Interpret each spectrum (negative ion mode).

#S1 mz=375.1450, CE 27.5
59.0138(91) C2H3O2- / 69.0525(41) / 121.0297(61) C7H5O2- / 123.0452(22) / 135.0454(220) C8H7O2- / 136.0531(94) / 149.0245(432) C8H5O3- / 150.0326(84) / 164.0480(1000) C9H8O3-• / 165.0558(244) C9H9O3- / 179.0715(553) C10H11O3- / 180.0749(30) / 195.0663(263) C10H11O4- / 217.0029(31) / 375.1448(62) C20H23O7- (precursor)
Composition C20H23O7-; not identified further. Estimated probability 1.00.

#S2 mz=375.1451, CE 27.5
59.0139(69) C2H3O2- / 121.0298(63) C7H5O2- / 123.0454(48) C7H7O2- / 135.0455(240) C8H7O2- / 136.0534(73) / 137.0606(27) / 149.0246(442) C8H5O3- / 150.0324(171) C8H6O3-• / 164.0481(1000) C9H8O3-• / 165.0558(577) C9H9O3- / 166.0592(25) / 179.0715(468) C10H11O3- / 180.0752(40) / 195.0662(218) C10H11O4- / 375.1453(99) C20H23O7- (precursor)
Composition C20H23O7-; not identified further. Estimated probability 1.00.

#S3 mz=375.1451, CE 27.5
59.0138(426) C2H3O2- / 73.0295(121) C3H5O2- / 108.0219(37) / 119.0504(28) / 121.0297(84) C7H5O2- / 123.0453(72) C7H7O2- / 124.0167(21) / 135.0453(243) C8H7O2- / 136.0536(73) / 150.0324(23) / 151.0401(44) C8H7O3- / 151.0765(71) C9H11O2- / 165.0558(67) C9H9O3- / 194.0586(115) C10H10O4-• / 195.0664(1000) C10H11O4- / 196.0699(53) / 209.0820(707) C11H13O4- / 210.0856(36) / 217.0029(35) / 375.1452(125) C20H23O7- (precursor)
Ion C20H23O7-, likely [M-H]- of C20H24O7; structure open. Estimated probability 0.92.

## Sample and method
Study organism: Schisandra chinensis
Instrument: Q Exactive
Title: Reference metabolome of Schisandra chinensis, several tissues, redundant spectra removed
